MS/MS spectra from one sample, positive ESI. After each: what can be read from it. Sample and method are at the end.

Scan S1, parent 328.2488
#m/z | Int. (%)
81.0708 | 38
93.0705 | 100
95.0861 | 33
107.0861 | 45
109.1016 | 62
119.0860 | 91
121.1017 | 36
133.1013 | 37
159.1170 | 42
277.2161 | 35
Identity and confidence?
Ion C18H34NO4+, likely [M+NH4]+ of C18H30O4; structure open. Class: Prenol lipids. Estimated probability 0.97. RT = 207 s.
Fragment ions: m/z 81.0708 C6H9+; m/z 93.0705 C7H9+; m/z 95.0861 C7H11+; m/z 107.0861 C8H11+; m/z 109.1016 C8H13+; m/z 119.0860 C9H11+; m/z 121.1017 C9H13+; m/z 133.1013 C10H13+ (loss of C8H21NO4); m/z 159.1170 C12H15+ (loss of C6H19NO4)

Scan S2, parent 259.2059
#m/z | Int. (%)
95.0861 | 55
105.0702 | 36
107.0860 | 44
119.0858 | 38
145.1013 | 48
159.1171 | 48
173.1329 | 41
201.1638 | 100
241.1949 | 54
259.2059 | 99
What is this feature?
Ion formula C18H27O+; adduct and structure open. Estimated probability 1.00. RT = 183 s.
Fragment ions: m/z 95.0861 C7H11+ (loss of C11H16O); m/z 105.0702 C8H9+ (loss of C10H18O); m/z 107.0860 C8H11+ (loss of C10H16O); m/z 119.0858 C9H11+ (loss of C9H16O); m/z 145.1013 C11H13+ (loss of C7H14O); m/z 159.1171 C12H15+ (loss of C6H12O); m/z 173.1329 C13H17+ (loss of C5H10O); m/z 201.1638 C15H21+ (loss of C3H6O); m/z 241.1949 C18H25+ (loss of H2O); m/z 259.2059 C18H27O+ (precursor)

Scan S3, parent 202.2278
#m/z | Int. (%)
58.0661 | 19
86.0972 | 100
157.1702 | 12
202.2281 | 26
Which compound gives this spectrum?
Ion formula C11H28N3+; adduct and structure open. Class: Organonitrogen compounds. Estimated probability 1.00. RT = 193 s.
Ranked candidates for C11H27N3 [M+H]+: 2,6,10-Trimethyl-2,6,10-triazaundecane, CN(C)CCCN(C)CCCN(C)C (0.51); something else (0.49)
Fragment ions: m/z 58.0661 C3H8N+ (loss of C8H20N2); m/z 86.0972 C5H12N+ (loss of C6H16N2); m/z 157.1702 C9H21N2+ (loss of C2H7N); m/z 202.2281 C11H28N3+ (precursor)

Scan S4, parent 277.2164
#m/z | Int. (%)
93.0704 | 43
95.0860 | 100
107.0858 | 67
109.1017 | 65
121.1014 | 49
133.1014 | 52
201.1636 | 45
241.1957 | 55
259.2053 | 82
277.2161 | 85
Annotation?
Ion formula C18H29O2+; adduct and structure open. Estimated probability 1.00. RT = 186 s.
Fragment ions: m/z 93.0704 C7H9+ (loss of C11H20O2); m/z 95.0860 C7H11+ (loss of C11H18O2); m/z 107.0858 C8H11+ (loss of C10H18O2); m/z 109.1017 C8H13+ (loss of C10H16O2); m/z 121.1014 C9H13+ (loss of C9H16O2); m/z 133.1014 C10H13+ (loss of C8H16O2); m/z 201.1636 C15H21+ (loss of C3H8O2); m/z 241.1957 C18H25+ (loss of 2 H2O); m/z 277.2161 C18H29O2+ (precursor)

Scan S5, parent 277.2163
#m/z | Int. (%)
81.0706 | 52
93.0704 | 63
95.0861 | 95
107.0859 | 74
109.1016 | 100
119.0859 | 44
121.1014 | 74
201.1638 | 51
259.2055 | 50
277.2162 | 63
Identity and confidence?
Ion formula C18H29O2+; adduct and structure open. Estimated probability 1.00. RT = 192 s.
Fragment ions: m/z 81.0706 C6H9+ (loss of C12H20O2); m/z 93.0704 C7H9+ (loss of C11H20O2); m/z 95.0861 C7H11+ (loss of C11H18O2); m/z 107.0859 C8H11+ (loss of C10H18O2); m/z 109.1016 C8H13+ (loss of C10H16O2); m/z 119.0859 C9H11+ (loss of C9H18O2); m/z 121.1014 C9H13+ (loss of C9H16O2); m/z 201.1638 C15H21+ (loss of C3H8O2); m/z 259.2055 C18H27O+ (loss of H2O); m/z 277.2162 C18H29O2+ (precursor)

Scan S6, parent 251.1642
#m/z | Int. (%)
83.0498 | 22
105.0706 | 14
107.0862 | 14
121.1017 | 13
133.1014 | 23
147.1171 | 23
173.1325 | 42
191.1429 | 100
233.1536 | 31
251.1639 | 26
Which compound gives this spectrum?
Ion C15H23O3+, likely [M+H]+ of C15H22O3; structure open. Estimated probability 0.84. RT = 192 s.
Fragment ions: m/z 83.0498 C5H7O+ (loss of C10H16O2); m/z 105.0706 C8H9+ (loss of C7H14O3); m/z 107.0862 C8H11+ (loss of C7H12O3); m/z 121.1017 C9H13+ (loss of C6H10O3); m/z 133.1014 C10H13+ (loss of C5H10O3); m/z 147.1171 C11H15+ (loss of C4H8O3); m/z 173.1325 C13H17+ (loss of C2H6O3); m/z 191.1429 C13H19O+ (loss of C2H4O2); m/z 233.1536 C15H21O2+ (loss of H2O); m/z 251.1639 C15H23O3+ (precursor)

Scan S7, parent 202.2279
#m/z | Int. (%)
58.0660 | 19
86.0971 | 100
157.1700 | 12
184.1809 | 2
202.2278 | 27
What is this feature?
Ion formula C11H28N3+; adduct and structure open. Class: Organonitrogen compounds. Estimated probability 1.00. RT = 189 s.
Ranked candidates for C11H27N3 [M+H]+: 2,6,10-Trimethyl-2,6,10-triazaundecane, CN(C)CCCN(C)CCCN(C)C (0.51); something else (0.49)
Fragment ions: m/z 58.0660 C3H8N+ (loss of C8H20N2); m/z 86.0971 C5H12N+ (loss of C6H16N2); m/z 157.1700 C9H21N2+ (loss of C2H7N); m/z 202.2278 C11H28N3+ (precursor)

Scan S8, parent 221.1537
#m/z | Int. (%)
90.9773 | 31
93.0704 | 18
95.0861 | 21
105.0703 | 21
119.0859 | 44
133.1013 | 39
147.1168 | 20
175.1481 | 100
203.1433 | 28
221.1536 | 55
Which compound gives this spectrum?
Ion formula C14H21O2+; adduct and structure open. Estimated probability 1.00. RT = 185 s.
Ranked candidates: 1-oxacyclopentadeca-7,10,13-trien-2-one, O=C1CCCCC=CCC=CCC=CCO1 as [M+H]+ (0.06); 1a,1b-dihomo-jasmonic acid, CCC=CCC1C(=O)CCC1CCCC(=O)O as [M+H-H2O]+ (0.06); C=C1CCC=C(C)CCC2CC(=O)OCC12 as [M+H]+ (0.03); something else (0.85)
Fragment ions: m/z 93.0704 C7H9+ (loss of C7H12O2); m/z 95.0861 C7H11+ (loss of C7H10O2); m/z 105.0703 C8H9+ (loss of C6H12O2); m/z 119.0859 C9H11+ (loss of C5H10O2); m/z 133.1013 C10H13+ (loss of C4H8O2); m/z 147.1168 C11H15+ (loss of C3H6O2); m/z 175.1481 C13H19+ (loss of CH2O2); m/z 203.1433 C14H19O+ (loss of H2O); m/z 221.1536 C14H21O2+ (precursor)

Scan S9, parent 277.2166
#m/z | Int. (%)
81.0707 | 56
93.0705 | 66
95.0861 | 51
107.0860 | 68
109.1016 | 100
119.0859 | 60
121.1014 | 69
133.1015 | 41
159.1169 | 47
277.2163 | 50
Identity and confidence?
Ion formula C18H29O2+; adduct and structure open. Class: Fatty Acyls. Estimated probability 1.00. RT = 207 s.
Fragment ions: m/z 81.0707 C6H9+ (loss of C12H20O2); m/z 93.0705 C7H9+ (loss of C11H20O2); m/z 95.0861 C7H11+ (loss of C11H18O2); m/z 107.0860 C8H11+ (loss of C10H18O2); m/z 109.1016 C8H13+ (loss of C10H16O2); m/z 119.0859 C9H11+ (loss of C9H18O2); m/z 121.1014 C9H13+ (loss of C9H16O2); m/z 133.1015 C10H13+ (loss of C8H16O2); m/z 159.1169 C12H15+ (loss of C6H14O2); m/z 277.2163 C18H29O2+ (precursor)

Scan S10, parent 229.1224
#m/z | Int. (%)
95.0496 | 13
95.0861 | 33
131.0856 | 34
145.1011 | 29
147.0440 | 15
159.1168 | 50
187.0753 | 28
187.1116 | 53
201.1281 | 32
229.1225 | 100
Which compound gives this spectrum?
Ion formula C15H17O2+; adduct and structure open. Estimated probability 1.00. RT = 180 s.
Fragment ions: m/z 95.0496 C6H7O+ (loss of C9H10O); m/z 95.0861 C7H11+ (loss of C8H6O2); m/z 131.0856 C10H11+ (loss of C5H6O2); m/z 145.1011 C11H13+ (loss of C4H4O2); m/z 147.0440 C9H7O2+ (loss of C6H10); m/z 159.1168 C12H15+ (loss of C3H2O2); m/z 187.0753 C12H11O2+ (loss of C3H6); m/z 187.1116 C13H15O+ (loss of C2H2O); m/z 201.1281 C14H17O+ (loss of CO); m/z 229.1225 C15H17O2+ (precursor)

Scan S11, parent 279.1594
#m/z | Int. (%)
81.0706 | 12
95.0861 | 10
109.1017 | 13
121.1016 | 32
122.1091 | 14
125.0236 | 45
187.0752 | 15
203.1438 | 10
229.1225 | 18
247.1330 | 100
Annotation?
Ion formula C16H23O4+; adduct and structure open. Estimated probability 1.00. RT = 196 s.
Fragment ions: m/z 81.0706 C6H9+ (loss of C10H14O4); m/z 95.0861 C7H11+ (loss of C9H12O4); m/z 109.1017 C8H13+ (loss of C8H10O4); m/z 121.1016 C9H13+ (loss of C7H10O4); m/z 125.0236 C6H5O3+ (loss of C10H18O); m/z 203.1438 C14H19O+ (loss of C2H4O3); m/z 229.1225 C15H17O2+ (loss of CH6O2); m/z 247.1330 C15H19O3+ (loss of CH4O)

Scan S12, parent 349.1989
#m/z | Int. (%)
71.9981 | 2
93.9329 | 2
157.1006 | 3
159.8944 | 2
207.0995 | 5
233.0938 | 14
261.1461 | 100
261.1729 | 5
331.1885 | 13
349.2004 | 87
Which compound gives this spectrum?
Ion C18H30NaO5+, likely [M+Na]+ of C18H30O5; structure open. Estimated probability 0.91. RT = 188 s.
Fragment ions: m/z 207.0995 C10H16NaO3+ (loss of C8H14O2); m/z 261.1461 C14H22NaO3+ (loss of C4H8O2); m/z 331.1885 C18H28NaO4+ (loss of H2O); m/z 349.2004 C18H30NaO5+ (precursor)

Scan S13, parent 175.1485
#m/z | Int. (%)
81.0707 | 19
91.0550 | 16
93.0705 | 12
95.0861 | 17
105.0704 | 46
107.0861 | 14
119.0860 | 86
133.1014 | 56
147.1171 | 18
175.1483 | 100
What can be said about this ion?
Ion formula C13H19+; adduct and structure open. Estimated probability 1.00. RT = 195 s.
Ranked candidates for C13H20O [M+H-H2O]+: 2,5,5-trimethyl-1,3,6,7-tetrahydronaphthalen-2-ol, CC1(O)CC=C2C(=CCCC2(C)C)C1 (0.12); CC1=CC2=CC(O)CC(C)(C)C2CC1 (in silico) (0.03); something else (0.85)
Fragment ions: m/z 81.0707 C6H9+ (loss of C7H10); m/z 91.0550 C7H7+ (loss of C6H12); m/z 93.0705 C7H9+ (loss of C6H10); m/z 95.0861 C7H11+ (loss of C6H8); m/z 105.0704 C8H9+ (loss of C5H10); m/z 107.0861 C8H11+ (loss of C5H8); m/z 119.0860 C9H11+ (loss of C4H8); m/z 133.1014 C10H13+ (loss of C3H6); m/z 147.1171 C11H15+ (loss of C2H4); m/z 175.1483 C13H19+ (precursor)

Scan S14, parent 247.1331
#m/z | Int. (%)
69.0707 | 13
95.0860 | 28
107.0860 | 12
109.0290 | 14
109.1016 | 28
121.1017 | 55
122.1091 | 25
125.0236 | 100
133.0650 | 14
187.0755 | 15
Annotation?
Ion formula C15H19O3+; adduct and structure open. Estimated probability 1.00. RT = 196 s.
Fragment ions: m/z 69.0707 C5H9+ (loss of C10H10O3); m/z 95.0860 C7H11+ (loss of C8H8O3); m/z 107.0860 C8H11+ (loss of C7H8O3); m/z 109.0290 C6H5O2+ (loss of C9H14O); m/z 109.1016 C8H13+ (loss of C7H6O3); m/z 121.1017 C9H13+ (loss of C6H6O3); m/z 125.0236 C6H5O3+ (loss of C9H14); m/z 133.0650 C9H9O+ (loss of C6H10O2); m/z 187.0755 C12H11O2+ (loss of C3H8O)

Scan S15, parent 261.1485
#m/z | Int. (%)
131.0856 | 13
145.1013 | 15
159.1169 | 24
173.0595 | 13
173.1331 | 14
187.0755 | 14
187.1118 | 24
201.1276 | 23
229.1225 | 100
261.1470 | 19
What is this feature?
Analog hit: a known compound | C=C1C(=O)OC2C1CCC(C)C(CCC(=O)O)C2(C)O | [M+H-2H2O]+ | delta +14.0157 | +CH2. 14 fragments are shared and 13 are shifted. That gives C16H21O3+. The scaffold is a hypothesis. Co-elutes with S12, which gives this ion as a fragment: possibly formed in the source. RT = 188 s.
Fragment ions: m/z 131.0856 C10H11+ (loss of C6H10O3); m/z 145.1013 C11H13+ (loss of C5H8O3); m/z 159.1169 C12H15+ (loss of C4H6O3); m/z 173.0595 C11H9O2+ (loss of C5H12O); m/z 173.1331 C13H17+ (loss of C3H4O3); m/z 187.0755 C12H11O2+ (loss of C4H10O); m/z 187.1118 C13H15O+ (loss of C3H6O2); m/z 201.1276 C14H17O+ (loss of C2H4O2); m/z 229.1225 C15H17O2+ (loss of CH4O); m/z 261.1470 C16H21O3+ (precursor)

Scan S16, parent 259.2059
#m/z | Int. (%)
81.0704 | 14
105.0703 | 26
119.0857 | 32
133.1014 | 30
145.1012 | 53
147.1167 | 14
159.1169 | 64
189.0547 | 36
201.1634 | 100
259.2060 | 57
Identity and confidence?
Ion formula C18H27O+; adduct and structure open. Estimated probability 1.00. RT = 180 s.
Fragment ions: m/z 81.0704 C6H9+ (loss of C12H18O); m/z 105.0703 C8H9+ (loss of C10H18O); m/z 119.0857 C9H11+ (loss of C9H16O); m/z 133.1014 C10H13+ (loss of C8H14O); m/z 145.1012 C11H13+ (loss of C7H14O); m/z 147.1167 C11H15+ (loss of C7H12O); m/z 159.1169 C12H15+ (loss of C6H12O); m/z 201.1634 C15H21+ (loss of C3H6O); m/z 259.2060 C18H27O+ (precursor)

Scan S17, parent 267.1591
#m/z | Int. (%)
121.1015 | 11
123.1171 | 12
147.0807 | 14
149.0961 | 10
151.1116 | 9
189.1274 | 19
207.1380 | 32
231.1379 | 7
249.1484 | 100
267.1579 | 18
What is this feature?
Ion C15H23O4+, likely [M+H]+ of C15H22O4; structure open. Estimated probability 0.82. RT = 183 s.
Fragment ions: m/z 121.1015 C9H13+ (loss of C6H10O4); m/z 123.1171 C9H15+ (loss of C6H8O4); m/z 147.0807 C10H11O+ (loss of C5H12O3); m/z 149.0961 C10H13O+ (loss of C5H10O3); m/z 151.1116 C10H15O+ (loss of C5H8O3); m/z 189.1274 C13H17O+ (loss of C2H6O3); m/z 207.1380 C13H19O2+ (loss of C2H4O2); m/z 231.1379 C15H19O2+ (loss of 2 H2O); m/z 249.1484 C15H21O3+ (loss of H2O); m/z 267.1579 C15H23O4+ (precursor)

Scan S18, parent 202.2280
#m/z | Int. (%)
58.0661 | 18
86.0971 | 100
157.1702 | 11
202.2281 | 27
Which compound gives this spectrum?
Ion formula C11H28N3+; adduct and structure open. Class: Organonitrogen compounds. Estimated probability 1.00. RT = 196 s.
Ranked candidates for C11H27N3 [M+H]+: 2,6,10-Trimethyl-2,6,10-triazaundecane, CN(C)CCCN(C)CCCN(C)C (0.51); something else (0.49)
Fragment ions: m/z 58.0661 C3H8N+ (loss of C8H20N2); m/z 86.0971 C5H12N+ (loss of C6H16N2); m/z 157.1702 C9H21N2+ (loss of C2H7N); m/z 202.2281 C11H28N3+ (precursor)

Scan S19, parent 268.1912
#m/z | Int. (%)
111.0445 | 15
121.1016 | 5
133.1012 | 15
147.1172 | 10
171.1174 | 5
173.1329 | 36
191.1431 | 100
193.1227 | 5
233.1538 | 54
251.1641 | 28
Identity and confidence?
Ion formula C15H26NO3+; adduct and structure open. Estimated probability 1.00. RT = 202 s.
Fragment ions: m/z 111.0445 C6H7O2+ (loss of C9H19NO); m/z 121.1016 C9H13+ (loss of C6H13NO3); m/z 133.1012 C10H13+ (loss of C5H13NO3); m/z 147.1172 C11H15+ (loss of C4H11NO3); m/z 171.1174 C13H15+ (loss of C2H11NO3); m/z 173.1329 C13H17+ (loss of C2H9NO3); m/z 191.1431 C13H19O+ (loss of C2H7NO2); m/z 193.1227 C12H17O2+ (loss of C3H9NO); m/z 233.1538 C15H21O2+ (loss of H2O + NH3); m/z 251.1641 C15H23O3+ (loss of NH3)

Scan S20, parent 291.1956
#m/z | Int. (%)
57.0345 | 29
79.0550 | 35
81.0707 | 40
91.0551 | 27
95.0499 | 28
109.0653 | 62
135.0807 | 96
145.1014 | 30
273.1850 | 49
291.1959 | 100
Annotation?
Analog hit: FA 18:3;O2 | [M+H-H2O]+ | delta -2.0157 | -H2. (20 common, 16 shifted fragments) Ion formula C18H27O3+. Treat the relationship as a lead only. RT = 201 s.
Fragment ions: m/z 57.0345 C3H5O+; m/z 79.0550 C6H7+; m/z 81.0707 C6H9+; m/z 91.0551 C7H7+; m/z 95.0499 C6H7O+ (loss of C12H20O2); m/z 109.0653 C7H9O+ (loss of C11H18O2); m/z 135.0807 C9H11O+ (loss of C9H16O2); m/z 145.1014 C11H13+ (loss of C7H14O3); m/z 273.1850 C18H25O2+ (loss of H2O); m/z 291.1959 C18H27O3+ (precursor)

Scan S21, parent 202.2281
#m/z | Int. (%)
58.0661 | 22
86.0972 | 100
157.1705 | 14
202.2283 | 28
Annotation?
Ion formula C11H28N3+; adduct and structure open. Class: Organonitrogen compounds. Estimated probability 1.00. RT = 182 s.
Ranked candidates for C11H27N3 [M+H]+: 2,6,10-Trimethyl-2,6,10-triazaundecane, CN(C)CCCN(C)CCCN(C)C (0.51); something else (0.49)
Fragment ions: m/z 58.0661 C3H8N+ (loss of C8H20N2); m/z 86.0972 C5H12N+ (loss of C6H16N2); m/z 157.1705 C9H21N2+ (loss of C2H7N); m/z 202.2283 C11H28N3+ (precursor)

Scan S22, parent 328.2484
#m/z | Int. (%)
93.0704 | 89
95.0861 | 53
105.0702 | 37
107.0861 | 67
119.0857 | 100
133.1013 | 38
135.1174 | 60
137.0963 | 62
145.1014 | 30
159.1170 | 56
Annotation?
Ion C18H34NO4+, likely [M+NH4]+ of C18H30O4; structure open. Class: Prenol lipids. Estimated probability 0.96. RT = 187 s.
Fragment ions: m/z 93.0704 C7H9+; m/z 95.0861 C7H11+; m/z 105.0702 C8H9+; m/z 107.0861 C8H11+; m/z 119.0857 C9H11+; m/z 133.1013 C10H13+ (loss of C8H21NO4); m/z 135.1174 C10H15+ (loss of C8H19NO4); m/z 137.0963 C9H13O+ (loss of C9H21NO3); m/z 145.1014 C11H13+ (loss of C7H21NO4); m/z 159.1170 C12H15+ (loss of C6H19NO4)

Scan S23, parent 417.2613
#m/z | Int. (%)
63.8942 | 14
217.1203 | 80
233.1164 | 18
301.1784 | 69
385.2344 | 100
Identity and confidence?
No confident match or formula. RT = 197 s

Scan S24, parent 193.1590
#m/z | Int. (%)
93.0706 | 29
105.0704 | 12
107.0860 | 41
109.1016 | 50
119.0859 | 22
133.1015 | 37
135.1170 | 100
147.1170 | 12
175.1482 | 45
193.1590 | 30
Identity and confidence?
Ion formula C13H21O+; adduct and structure open. Estimated probability 1.00. RT = 175 s.
Fragment ions: m/z 93.0706 C7H9+ (loss of C6H12O); m/z 105.0704 C8H9+ (loss of C5H12O); m/z 107.0860 C8H11+ (loss of C5H10O); m/z 109.1016 C8H13+ (loss of C5H8O); m/z 119.0859 C9H11+ (loss of C4H10O); m/z 133.1015 C10H13+ (loss of C3H8O); m/z 135.1170 C10H15+ (loss of C3H6O); m/z 147.1170 C11H15+ (loss of C2H6O); m/z 175.1482 C13H19+ (loss of H2O); m/z 193.1590 C13H21O+ (precursor)

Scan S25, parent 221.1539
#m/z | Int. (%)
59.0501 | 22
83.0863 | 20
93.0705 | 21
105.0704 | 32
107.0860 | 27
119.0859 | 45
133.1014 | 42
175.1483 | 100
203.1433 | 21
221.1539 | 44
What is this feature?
Ion formula C14H21O2+; adduct and structure open. Estimated probability 1.00. RT = 194 s.
Fragment ions: m/z 59.0501 C3H7O+ (loss of C11H14O); m/z 83.0863 C6H11+ (loss of C8H10O2); m/z 93.0705 C7H9+ (loss of C7H12O2); m/z 105.0704 C8H9+ (loss of C6H12O2); m/z 107.0860 C8H11+ (loss of C6H10O2); m/z 119.0859 C9H11+ (loss of C5H10O2); m/z 133.1014 C10H13+ (loss of C4H8O2); m/z 175.1483 C13H19+ (loss of CH2O2); m/z 203.1433 C14H19O+ (loss of H2O); m/z 221.1539 C14H21O2+ (precursor)

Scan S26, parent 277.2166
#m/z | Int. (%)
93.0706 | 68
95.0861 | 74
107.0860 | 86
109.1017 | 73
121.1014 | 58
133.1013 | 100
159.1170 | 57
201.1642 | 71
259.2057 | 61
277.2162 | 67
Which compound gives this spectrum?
Ion formula C18H29O2+; adduct and structure open. Estimated probability 1.00. RT = 195 s.
Fragment ions: m/z 93.0706 C7H9+ (loss of C11H20O2); m/z 95.0861 C7H11+ (loss of C11H18O2); m/z 107.0860 C8H11+ (loss of C10H18O2); m/z 109.1017 C8H13+ (loss of C10H16O2); m/z 121.1014 C9H13+ (loss of C9H16O2); m/z 133.1013 C10H13+ (loss of C8H16O2); m/z 159.1170 C12H15+ (loss of C6H14O2); m/z 201.1642 C15H21+ (loss of C3H8O2); m/z 259.2057 C18H27O+ (loss of H2O); m/z 277.2162 C18H29O2+ (precursor)

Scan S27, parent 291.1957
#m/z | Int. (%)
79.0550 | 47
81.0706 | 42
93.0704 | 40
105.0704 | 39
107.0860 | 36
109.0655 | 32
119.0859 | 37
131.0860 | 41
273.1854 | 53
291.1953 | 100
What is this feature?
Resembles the [M+H-H2O]+ spectrum of FA 18:3;O2 (m/z 293.2111); the precursor differs by -H2. 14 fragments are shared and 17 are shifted. That gives C18H27O3+. Treat the relationship as a lead only. RT = 188 s.
Fragment ions: m/z 79.0550 C6H7+; m/z 81.0706 C6H9+; m/z 93.0704 C7H9+ (loss of C11H18O3); m/z 105.0704 C8H9+ (loss of C10H18O3); m/z 107.0860 C8H11+ (loss of C10H16O3); m/z 109.0655 C7H9O+ (loss of C11H18O2); m/z 119.0859 C9H11+ (loss of C9H16O3); m/z 131.0860 C10H11+ (loss of C8H16O3); m/z 273.1854 C18H25O2+ (loss of H2O); m/z 291.1953 C18H27O3+ (precursor)

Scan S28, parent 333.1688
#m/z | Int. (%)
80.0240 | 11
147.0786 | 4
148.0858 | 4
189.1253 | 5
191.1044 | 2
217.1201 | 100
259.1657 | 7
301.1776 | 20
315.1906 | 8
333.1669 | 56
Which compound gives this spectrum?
Unassigned. RT = 193 s

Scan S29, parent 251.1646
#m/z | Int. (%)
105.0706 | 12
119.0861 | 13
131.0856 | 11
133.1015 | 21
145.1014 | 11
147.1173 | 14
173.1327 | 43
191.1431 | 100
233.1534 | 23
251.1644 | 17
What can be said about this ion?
Ion formula C15H23O3+; adduct and structure open. Estimated probability 1.00. RT = 202 s.
Fragment ions: m/z 105.0706 C8H9+ (loss of C7H14O3); m/z 119.0861 C9H11+ (loss of C6H12O3); m/z 131.0856 C10H11+ (loss of C5H12O3); m/z 133.1015 C10H13+ (loss of C5H10O3); m/z 145.1014 C11H13+ (loss of C4H10O3); m/z 147.1173 C11H15+ (loss of C4H8O3); m/z 173.1327 C13H17+ (loss of C2H6O3); m/z 191.1431 C13H19O+ (loss of C2H4O2); m/z 233.1534 C15H21O2+ (loss of H2O); m/z 251.1644 C15H23O3+ (precursor)

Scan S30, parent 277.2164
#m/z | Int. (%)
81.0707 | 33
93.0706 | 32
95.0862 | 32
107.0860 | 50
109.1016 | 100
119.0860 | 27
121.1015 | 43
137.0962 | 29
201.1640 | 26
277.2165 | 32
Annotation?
Ion formula C18H29O2+; adduct and structure open. Estimated probability 1.00. RT = 176 s.
Fragment ions: m/z 81.0707 C6H9+ (loss of C12H20O2); m/z 93.0706 C7H9+ (loss of C11H20O2); m/z 95.0862 C7H11+ (loss of C11H18O2); m/z 107.0860 C8H11+ (loss of C10H18O2); m/z 109.1016 C8H13+ (loss of C10H16O2); m/z 119.0860 C9H11+ (loss of C9H18O2); m/z 121.1015 C9H13+ (loss of C9H16O2); m/z 137.0962 C9H13O+ (loss of C9H16O); m/z 201.1640 C15H21+ (loss of C3H8O2); m/z 277.2165 C18H29O2+ (precursor)

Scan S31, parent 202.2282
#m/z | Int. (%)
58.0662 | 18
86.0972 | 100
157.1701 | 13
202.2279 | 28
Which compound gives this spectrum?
Ion formula C11H28N3+; adduct and structure open. Class: Organonitrogen compounds. Estimated probability 1.00. RT = 204 s.
Ranked candidates for C11H27N3 [M+H]+: 2,6,10-Trimethyl-2,6,10-triazaundecane, CN(C)CCCN(C)CCCN(C)C (0.51); something else (0.49)
Fragment ions: m/z 58.0662 C3H8N+ (loss of C8H20N2); m/z 86.0972 C5H12N+ (loss of C6H16N2); m/z 157.1701 C9H21N2+ (loss of C2H7N); m/z 202.2279 C11H28N3+ (precursor)

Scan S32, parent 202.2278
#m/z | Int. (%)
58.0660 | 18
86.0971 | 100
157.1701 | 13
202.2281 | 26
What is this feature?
Ion formula C11H28N3+; adduct and structure open. Class: Organonitrogen compounds. Estimated probability 1.00. RT = 185 s.
Ranked candidates for C11H27N3 [M+H]+: 2,6,10-Trimethyl-2,6,10-triazaundecane, CN(C)CCCN(C)CCCN(C)C (0.51); something else (0.49)
Fragment ions: m/z 58.0660 C3H8N+ (loss of C8H20N2); m/z 86.0971 C5H12N+ (loss of C6H16N2); m/z 157.1701 C9H21N2+ (loss of C2H7N); m/z 202.2281 C11H28N3+ (precursor)

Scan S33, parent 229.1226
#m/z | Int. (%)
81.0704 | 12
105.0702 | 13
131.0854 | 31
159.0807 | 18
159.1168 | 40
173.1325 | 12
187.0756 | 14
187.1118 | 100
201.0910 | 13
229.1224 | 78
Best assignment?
Ion formula C15H17O2+; adduct and structure open. Estimated probability 1.00. RT = 184 s.
Fragment ions: m/z 81.0704 C6H9+ (loss of C9H8O2); m/z 105.0702 C8H9+ (loss of C7H8O2); m/z 131.0854 C10H11+ (loss of C5H6O2); m/z 159.0807 C11H11O+ (loss of C4H6O); m/z 159.1168 C12H15+ (loss of C3H2O2); m/z 173.1325 C13H17+ (loss of C2O2); m/z 187.0756 C12H11O2+ (loss of C3H6); m/z 187.1118 C13H15O+ (loss of C2H2O); m/z 201.0910 C13H13O2+ (loss of C2H4); m/z 229.1224 C15H17O2+ (precursor)

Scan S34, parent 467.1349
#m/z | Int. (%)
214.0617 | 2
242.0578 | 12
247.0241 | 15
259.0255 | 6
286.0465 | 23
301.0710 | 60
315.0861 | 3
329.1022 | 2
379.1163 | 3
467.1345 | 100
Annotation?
Not annotated. RT = 204 s

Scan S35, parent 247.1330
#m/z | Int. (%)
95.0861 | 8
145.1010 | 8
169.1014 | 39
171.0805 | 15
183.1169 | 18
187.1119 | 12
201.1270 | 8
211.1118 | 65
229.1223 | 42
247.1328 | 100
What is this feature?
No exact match. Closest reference: parthenolide, C=C1C(=O)OC2C1CCC(C)=CCCC1(C)OC21 ([M+H]+ 249.1485), shifted by -2.0157 (-H2). 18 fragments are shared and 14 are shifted. Formula C15H18O3, [M+H]+. Treat the relationship as a lead only. RT = 187 s.
Fragment ions: m/z 95.0861 C7H11+ (loss of C8H8O3); m/z 145.1010 C11H13+ (loss of C4H6O3); m/z 169.1014 C13H13+ (loss of C2H6O3); m/z 171.0805 C12H11O+ (loss of C3H8O2); m/z 183.1169 C14H15+ (loss of CH2O2 + H2O); m/z 187.1119 C13H15O+ (loss of C2H4O2); m/z 201.1270 C14H17O+ (loss of CH2O2); m/z 211.1118 C15H15O+ (loss of 2 H2O); m/z 229.1223 C15H17O2+ (loss of H2O); m/z 247.1328 C15H19O3+ (precursor)

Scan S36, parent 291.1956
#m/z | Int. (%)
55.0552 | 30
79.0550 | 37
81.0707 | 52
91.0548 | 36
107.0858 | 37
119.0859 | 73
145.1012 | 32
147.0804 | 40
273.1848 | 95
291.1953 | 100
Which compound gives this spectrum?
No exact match. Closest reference: FA 18:4;O ([M+H]+ 293.2111), shifted by -2.0157 (-H2). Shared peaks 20, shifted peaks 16. Likely C18H26O3, observed as [M+H]+. Likely change: two fewer hydrogens (one more ring or double bond). Treat the relationship as a lead only. RT = 193 s.
Fragment ions: m/z 55.0552 C4H7+; m/z 79.0550 C6H7+; m/z 81.0707 C6H9+; m/z 91.0548 C7H7+; m/z 107.0858 C8H11+ (loss of C10H16O3); m/z 119.0859 C9H11+ (loss of C9H16O3); m/z 145.1012 C11H13+ (loss of C7H14O3); m/z 147.0804 C10H11O+ (loss of C8H16O2); m/z 273.1848 C18H25O2+ (loss of H2O); m/z 291.1953 C18H27O3+ (precursor)

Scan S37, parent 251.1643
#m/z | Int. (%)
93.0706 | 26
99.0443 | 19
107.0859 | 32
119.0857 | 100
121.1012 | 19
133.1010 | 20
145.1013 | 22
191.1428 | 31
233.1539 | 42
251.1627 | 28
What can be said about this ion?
Ion C15H23O3+, likely [M+H]+ of C15H22O3; structure open. Estimated probability 0.85. RT = 186 s.
Ranked candidates for C15H22O3 [M+H]+: 2-cis,4-trans-xanthoxin, CC(C=CC12OC1(C)CC(O)CC2(C)C)=CC=O (0.41); something else (0.59)
Fragment ions: m/z 93.0706 C7H9+ (loss of C8H14O3); m/z 99.0443 C5H7O2+ (loss of C10H16O); m/z 107.0859 C8H11+ (loss of C7H12O3); m/z 119.0857 C9H11+ (loss of C6H12O3); m/z 121.1012 C9H13+ (loss of C6H10O3); m/z 133.1010 C10H13+ (loss of C5H10O3); m/z 145.1013 C11H13+ (loss of C4H10O3); m/z 191.1428 C13H19O+ (loss of C2H4O2); m/z 233.1539 C15H21O2+ (loss of H2O); m/z 251.1627 C15H23O3+ (precursor)

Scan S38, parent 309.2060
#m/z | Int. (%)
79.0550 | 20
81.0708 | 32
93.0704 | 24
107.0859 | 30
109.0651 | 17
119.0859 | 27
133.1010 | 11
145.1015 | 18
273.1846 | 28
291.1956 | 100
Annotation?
Ion formula C18H29O4+; adduct and structure open. Estimated probability 1.00. RT = 189 s.
Fragment ions: m/z 79.0550 C6H7+; m/z 81.0708 C6H9+; m/z 93.0704 C7H9+; m/z 107.0859 C8H11+; m/z 109.0651 C7H9O+; m/z 119.0859 C9H11+ (loss of C9H18O4); m/z 133.1010 C10H13+ (loss of C8H16O4); m/z 145.1015 C11H13+ (loss of C7H16O4); m/z 291.1956 C18H27O3+ (loss of H2O)

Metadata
Source: Croton thorelii
MS platform: Q Exactive
Material: leaves
Extract: ethyl acetate (100%)
Method: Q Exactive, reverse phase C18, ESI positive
Project: sdiv ecometabolomics toydataset
Tags: ecometabolomics
Repository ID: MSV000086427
